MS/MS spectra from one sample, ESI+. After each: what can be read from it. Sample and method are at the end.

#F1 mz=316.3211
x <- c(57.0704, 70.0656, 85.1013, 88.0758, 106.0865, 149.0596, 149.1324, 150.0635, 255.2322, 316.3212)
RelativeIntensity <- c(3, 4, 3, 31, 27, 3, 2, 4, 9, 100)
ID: Composition C19H42NO2+; not identified further. Estimated probability 1.00. RT 5.2 min.
Peak assignments: 316.3212 = precursor | 149.1324 = C11H17+ | 85.1013 = C6H13+ | 57.0704 = C4H9+

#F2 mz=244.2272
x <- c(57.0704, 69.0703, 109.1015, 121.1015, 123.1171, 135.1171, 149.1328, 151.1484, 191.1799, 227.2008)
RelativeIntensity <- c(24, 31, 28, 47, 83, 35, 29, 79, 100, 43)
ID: Composition C14H30NO2+; not identified further. Estimated probability 1.00. RT 5.2 min.
Peak assignments: 227.2008 = C14H27O2+ | 191.1799 = C14H23+ | 151.1484 = C11H19+ | 149.1328 = C11H17+ | 123.1171 = C9H15+ | 121.1015 = C9H13+ | 109.1015 = C8H13+ | 69.0703 = C5H9+ | 57.0704 = C4H9+

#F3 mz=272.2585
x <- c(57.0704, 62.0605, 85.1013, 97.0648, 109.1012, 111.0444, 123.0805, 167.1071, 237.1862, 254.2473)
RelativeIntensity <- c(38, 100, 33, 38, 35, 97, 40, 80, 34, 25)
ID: NAE 14:0, C16H33NO2, [M+H]+; N-acylethanolamine by its class-specific fragments. RT 5.2 min.
Peak assignments: 123.0805 = C8H11O+ | 109.1012 = C8H13+ | 97.0648 = C6H9O+ | 85.1013 = C6H13+ | 62.0605 = C2H8NO+ | 57.0704 = C4H9+

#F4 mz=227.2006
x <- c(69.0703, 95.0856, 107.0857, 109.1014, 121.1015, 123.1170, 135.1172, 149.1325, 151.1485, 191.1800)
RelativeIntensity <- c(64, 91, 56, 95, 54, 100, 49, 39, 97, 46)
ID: Composition C14H27O2+; not identified further. Estimated probability 1.00. RT 5.2 min.
Peak assignments: 191.1800 = C14H23+ | 151.1485 = C11H19+ | 149.1325 = C11H17+ | 123.1170 = C9H15+ | 121.1015 = C9H13+ | 109.1014 = C8H13+ | 107.0857 = C8H11+ | 95.0856 = C7H11+ | 69.0703 = C5H9+

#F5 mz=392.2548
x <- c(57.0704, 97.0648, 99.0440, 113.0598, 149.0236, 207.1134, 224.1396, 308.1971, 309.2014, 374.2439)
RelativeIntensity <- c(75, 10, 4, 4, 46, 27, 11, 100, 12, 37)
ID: Tentative composition C21H34N3O4+. Estimated probability 0.78. RT 5.4 min.
Peak assignments: 374.2439 = C21H32N3O3+ | 308.1971 = C16H26N3O3+ | 224.1396 = C11H18N3O2+ | 207.1134 = C11H15N2O2+ | 149.0236 = C8H5O3+ | 113.0598 = C6H9O2+ | 99.0440 = C5H7O2+ | 97.0648 = C6H9O+ | 57.0704 = C4H9+

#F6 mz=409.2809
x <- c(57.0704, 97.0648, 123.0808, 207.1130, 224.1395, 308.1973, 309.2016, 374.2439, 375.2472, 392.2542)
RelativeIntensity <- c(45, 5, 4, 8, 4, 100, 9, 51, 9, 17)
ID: Tentative composition C21H37N4O4+. Estimated probability 0.57. RT 5.4 min.
Peak assignments: 392.2542 = C21H34N3O4+ | 374.2439 = C21H32N3O3+ | 308.1973 = C16H26N3O3+ | 224.1395 = C11H18N3O2+ | 207.1130 = C11H15N2O2+ | 97.0648 = C6H9O+ | 57.0704 = C4H9+

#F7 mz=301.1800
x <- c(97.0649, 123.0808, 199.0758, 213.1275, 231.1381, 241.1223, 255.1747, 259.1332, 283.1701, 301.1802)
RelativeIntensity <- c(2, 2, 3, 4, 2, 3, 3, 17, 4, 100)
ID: Composition C19H25O3+; not identified further. Class: Prenol lipids. Estimated probability 1.00. RT 5.6 min.
Peak assignments: 301.1802 = precursor | 283.1701 = C19H23O2+ | 259.1332 = C16H19O3+ | 255.1747 = C18H23O+ | 241.1223 = C16H17O2+ | 231.1381 = C15H19O2+ | 213.1275 = C15H17O+ | 199.0758 = C13H11O2+ | 123.0808 = C8H11O+ | 97.0649 = C6H9O+

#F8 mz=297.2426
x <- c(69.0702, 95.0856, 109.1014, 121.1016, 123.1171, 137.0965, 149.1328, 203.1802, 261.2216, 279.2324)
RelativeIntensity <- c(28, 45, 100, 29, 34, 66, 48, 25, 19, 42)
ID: Composition C18H33O3+; not identified further. Estimated probability 1.00. RT 5.7 min.
Peak assignments: 279.2324 = C18H31O2+ | 261.2216 = C18H29O+ | 203.1802 = C15H23+ | 149.1328 = C11H17+ | 137.0965 = C9H13O+ | 123.1171 = C9H15+ | 121.1016 = C9H13+ | 109.1014 = C8H13+ | 95.0856 = C7H11+ | 69.0702 = C5H9+

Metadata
Species: Homo sapiens
Instrument: Q Exactive
Study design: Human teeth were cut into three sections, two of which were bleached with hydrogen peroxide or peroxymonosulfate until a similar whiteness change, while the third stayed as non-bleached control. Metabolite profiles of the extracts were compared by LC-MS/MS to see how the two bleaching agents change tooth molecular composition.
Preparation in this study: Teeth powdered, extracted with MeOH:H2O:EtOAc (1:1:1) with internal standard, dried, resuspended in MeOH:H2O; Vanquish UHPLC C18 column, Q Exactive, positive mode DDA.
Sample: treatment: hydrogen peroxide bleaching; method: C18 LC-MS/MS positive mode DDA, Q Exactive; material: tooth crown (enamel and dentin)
Study: phase 3 300 human teeth samples
Repository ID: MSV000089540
